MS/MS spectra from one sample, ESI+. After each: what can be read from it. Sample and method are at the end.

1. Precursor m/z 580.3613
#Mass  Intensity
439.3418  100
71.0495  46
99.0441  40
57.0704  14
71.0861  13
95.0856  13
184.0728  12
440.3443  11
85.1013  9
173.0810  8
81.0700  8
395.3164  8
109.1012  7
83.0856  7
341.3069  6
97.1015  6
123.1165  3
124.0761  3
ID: Ion formula C28H55NO9P+; adduct and structure open. Confidence 1.00. It comes off at 7.2 min.
Fragment ions: 57.0704 C4H9+; 71.0495 C4H7O+; 71.0861 C5H11+; 81.0700 C6H9+; 83.0856 C6H11+; 85.1013 C6H13+; 95.0856 C7H11+; 97.1015 C7H13+; 99.0441 C5H7O2+; 109.1012 C8H13+; 173.0810 C8H13O4+; 184.0728 C5H15NO4P+; 395.3164 C24H43O4+; 439.3418 C26H47O5+

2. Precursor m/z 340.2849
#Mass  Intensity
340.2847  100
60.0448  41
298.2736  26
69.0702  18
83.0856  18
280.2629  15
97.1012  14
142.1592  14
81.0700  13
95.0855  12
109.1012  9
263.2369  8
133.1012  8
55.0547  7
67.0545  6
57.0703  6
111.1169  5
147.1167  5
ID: Ion C20H38NO3+, likely [M+H]+ of C20H37NO3; structure open. Confidence 0.80. It comes off at 7.2 min.
Fragment ions: 55.0547 C4H7+; 57.0703 C4H9+; 60.0448 C2H6NO+; 67.0545 C5H7+; 69.0702 C5H9+; 81.0700 C6H9+; 83.0856 C6H11+; 95.0855 C7H11+; 97.1012 C7H13+; 109.1012 C8H13+; 111.1169 C8H15+; 133.1012 C10H13+; 142.1592 C9H20N+; 147.1167 C11H15+; 263.2369 C18H31O+ loss of C2H7NO2; 280.2629 C18H34NO+ loss of C2H4O2; 298.2736 C18H36NO2+ loss of C2H2O; 340.2847 C20H38NO3+ (precursor)

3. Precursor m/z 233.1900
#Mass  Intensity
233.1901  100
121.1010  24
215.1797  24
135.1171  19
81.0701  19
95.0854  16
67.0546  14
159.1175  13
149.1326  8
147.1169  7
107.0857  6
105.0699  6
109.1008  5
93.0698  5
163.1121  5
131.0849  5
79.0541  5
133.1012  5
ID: Ion formula C16H25O+; adduct and structure open. Confidence 1.00. It comes off at 7.2 min.
Fragment ions: 67.0546 C5H7+; 79.0541 C6H7+; 81.0701 C6H9+; 93.0698 C7H9+; 95.0854 C7H11+; 105.0699 C8H9+; 107.0857 C8H11+; 109.1008 C8H13+; 121.1010 C9H13+; 131.0849 C10H11+; 133.1012 C10H13+; 135.1171 C10H15+ loss of C6H10O; 147.1169 C11H15+ loss of C5H10O; 149.1326 C11H17+ loss of C5H8O; 159.1175 C12H15+ loss of C4H10O; 163.1121 C11H15O+ loss of C5H10; 215.1797 C16H23+ loss of H2O; 233.1901 C16H25O+ (precursor)

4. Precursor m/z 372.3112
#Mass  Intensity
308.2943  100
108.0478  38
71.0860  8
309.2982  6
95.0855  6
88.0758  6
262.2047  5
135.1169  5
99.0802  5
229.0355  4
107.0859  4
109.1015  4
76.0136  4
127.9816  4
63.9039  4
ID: Ion formula C21H42NO4+; adduct and structure open. Confidence 0.92. It comes off at 7.2 min.
Fragment ions: 71.0860 C5H11+; 88.0758 C4H10NO+; 95.0855 C7H11+; 99.0802 C6H11O+; 107.0859 C8H11+; 109.1015 C8H13+; 135.1169 C10H15+; 308.2943 C20H38NO+ loss of CH2O2 + H2O

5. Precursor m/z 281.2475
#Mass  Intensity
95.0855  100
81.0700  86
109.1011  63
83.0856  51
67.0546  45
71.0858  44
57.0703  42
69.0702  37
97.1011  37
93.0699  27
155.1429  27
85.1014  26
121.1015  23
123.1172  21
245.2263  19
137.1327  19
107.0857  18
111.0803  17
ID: Ion formula C18H33O2+; adduct and structure open. Confidence 1.00. It comes off at 7.2 min.
Fragment ions: 57.0703 C4H9+; 67.0546 C5H7+; 69.0702 C5H9+; 71.0858 C5H11+; 81.0700 C6H9+; 83.0856 C6H11+; 85.1014 C6H13+; 93.0699 C7H9+; 95.0855 C7H11+; 97.1011 C7H13+; 107.0857 C8H11+; 109.1011 C8H13+; 111.0803 C7H11O+; 121.1015 C9H13+; 123.1172 C9H15+; 137.1327 C10H17+; 155.1429 C10H19O+; 245.2263 C18H29+ loss of 2 H2O

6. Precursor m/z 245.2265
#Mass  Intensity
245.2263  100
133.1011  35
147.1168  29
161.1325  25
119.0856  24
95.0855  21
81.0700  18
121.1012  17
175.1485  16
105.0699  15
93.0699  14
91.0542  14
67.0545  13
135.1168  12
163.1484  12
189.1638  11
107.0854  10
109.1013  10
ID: Ion formula C18H29+; adduct and structure open. May be an in-source fragment. Confidence 1.00. It comes off at 7.2 min.
Fragment ions: 67.0545 C5H7+; 81.0700 C6H9+; 91.0542 C7H7+; 93.0699 C7H9+; 95.0855 C7H11+; 105.0699 C8H9+; 107.0854 C8H11+; 109.1013 C8H13+; 119.0856 C9H11+; 121.1012 C9H13+; 133.1011 C10H13+; 135.1168 C10H15+; 147.1168 C11H15+ loss of C7H14; 161.1325 C12H17+ loss of C6H12; 163.1484 C12H19+ loss of C6H10; 175.1485 C13H19+ loss of C5H10; 189.1638 C14H21+ loss of C4H8; 245.2263 C18H29+ (precursor)

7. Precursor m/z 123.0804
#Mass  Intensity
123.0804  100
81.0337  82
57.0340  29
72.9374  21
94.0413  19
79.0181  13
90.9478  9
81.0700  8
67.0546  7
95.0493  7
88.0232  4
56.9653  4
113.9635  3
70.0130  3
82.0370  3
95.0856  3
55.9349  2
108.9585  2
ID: Ion formula C8H11O+; adduct and structure open. May be an in-source fragment. Confidence 0.99. It comes off at 7.2 min.
Fragment ions: 57.0340 C3H5O+ loss of C5H6; 67.0546 C5H7+ loss of C3H4O; 79.0181 C5H3O+ loss of C3H8; 81.0337 C5H5O+ loss of C3H6; 81.0700 C6H9+ loss of C2H2O; 94.0413 C6H6O+•; 95.0493 C6H7O+ loss of C2H4; 123.0804 C8H11O+ (precursor)

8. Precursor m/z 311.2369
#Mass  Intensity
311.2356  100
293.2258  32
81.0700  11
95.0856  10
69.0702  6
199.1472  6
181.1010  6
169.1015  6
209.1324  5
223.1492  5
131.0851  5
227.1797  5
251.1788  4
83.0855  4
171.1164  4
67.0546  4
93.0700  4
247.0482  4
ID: Tentative composition C22H31O+. Confidence 0.75. It comes off at 7.3 min.
Fragment ions: 67.0546 C5H7+; 69.0702 C5H9+; 81.0700 C6H9+; 83.0855 C6H11+; 93.0700 C7H9+; 95.0856 C7H11+; 131.0851 C10H11+; 169.1015 C13H13+; 171.1164 C13H15+; 181.1010 C14H13+; 199.1472 C15H19+; 209.1324 C16H17+; 223.1492 C17H19+ loss of C5H12O; 227.1797 C17H23+ loss of C5H8O; 251.1788 C19H23+ loss of C3H8O; 293.2258 C22H29+ loss of H2O; 311.2356 C22H31O+ (precursor)

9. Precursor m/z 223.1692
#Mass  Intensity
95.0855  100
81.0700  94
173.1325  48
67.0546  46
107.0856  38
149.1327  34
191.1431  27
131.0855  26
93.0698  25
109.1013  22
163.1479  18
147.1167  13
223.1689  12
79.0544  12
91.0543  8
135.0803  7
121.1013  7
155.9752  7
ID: Ion formula C14H23O2+; adduct and structure open. Confidence 1.00. It comes off at 7.3 min.
Fragment ions: 67.0546 C5H7+; 79.0544 C6H7+; 81.0700 C6H9+; 91.0543 C7H7+; 93.0698 C7H9+; 95.0855 C7H11+; 107.0856 C8H11+; 109.1013 C8H13+; 121.1013 C9H13+; 135.0803 C9H11O+ loss of C5H12O; 147.1167 C11H15+ loss of C3H8O2; 149.1327 C11H17+ loss of C3H6O2; 163.1479 C12H19+ loss of C2H4O2; 173.1325 C13H17+ loss of CH6O2; 191.1431 C13H19O+ loss of CH4O; 223.1689 C14H23O2+ (precursor)

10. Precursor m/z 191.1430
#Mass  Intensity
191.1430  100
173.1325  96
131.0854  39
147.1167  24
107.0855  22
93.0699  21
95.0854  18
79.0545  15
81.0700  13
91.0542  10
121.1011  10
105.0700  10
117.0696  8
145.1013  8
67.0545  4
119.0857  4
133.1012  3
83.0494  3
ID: Ion formula C13H19O+; adduct and structure open. Confidence 1.00. It comes off at 7.3 min.
Fragment ions: 67.0545 C5H7+; 79.0545 C6H7+; 81.0700 C6H9+; 91.0542 C7H7+; 93.0699 C7H9+ loss of C6H10O; 95.0854 C7H11+ loss of C6H8O; 105.0700 C8H9+ loss of C5H10O; 107.0855 C8H11+ loss of C5H8O; 117.0696 C9H9+ loss of C4H10O; 121.1011 C9H13+ loss of C4H6O; 131.0854 C10H11+ loss of C3H8O; 145.1013 C11H13+ loss of C2H6O; 147.1167 C11H15+ loss of C2H4O; 173.1325 C13H17+ loss of H2O; 191.1430 C13H19O+ (precursor)

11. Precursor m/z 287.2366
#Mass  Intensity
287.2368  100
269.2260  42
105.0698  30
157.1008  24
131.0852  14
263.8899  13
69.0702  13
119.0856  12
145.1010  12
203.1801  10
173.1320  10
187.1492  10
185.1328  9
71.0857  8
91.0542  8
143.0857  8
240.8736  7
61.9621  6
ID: Ion formula C20H31O+; adduct and structure open. Confidence 1.00. It comes off at 7.3 min.
Fragment ions: 69.0702 C5H9+; 71.0857 C5H11+; 91.0542 C7H7+; 105.0698 C8H9+; 119.0856 C9H11+; 131.0852 C10H11+; 143.0857 C11H11+; 145.1010 C11H13+; 157.1008 C12H13+; 173.1320 C13H17+; 185.1328 C14H17+; 203.1801 C15H23+ loss of C5H8O; 269.2260 C20H29+ loss of H2O; 287.2368 C20H31O+ (precursor)

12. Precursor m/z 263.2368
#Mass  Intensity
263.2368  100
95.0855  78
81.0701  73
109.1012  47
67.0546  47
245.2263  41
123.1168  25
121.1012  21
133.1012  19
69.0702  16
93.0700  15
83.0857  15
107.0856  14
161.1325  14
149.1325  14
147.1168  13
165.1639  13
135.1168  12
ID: Ion formula C18H31O+; adduct and structure open. Likely class: Fatty Acyls. Confidence 1.00. It comes off at 7.3 min.
Fragment ions: 67.0546 C5H7+; 69.0702 C5H9+; 81.0701 C6H9+; 83.0857 C6H11+; 93.0700 C7H9+; 95.0855 C7H11+; 107.0856 C8H11+; 109.1012 C8H13+; 121.1012 C9H13+; 123.1168 C9H15+; 133.1012 C10H13+; 135.1168 C10H15+; 147.1168 C11H15+; 149.1325 C11H17+; 161.1325 C12H17+; 165.1639 C12H21+ loss of C6H10O; 245.2263 C18H29+ loss of H2O; 263.2368 C18H31O+ (precursor)

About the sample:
Species: Mus musculus
Instrument: Q Exactive
This injection: sex: female; extract: methanol-water (1:1); method: C18 reverse phase, positive ESI, Q Exactive; material: kidney
Study: ABX 3D Mouse Plates 17-21
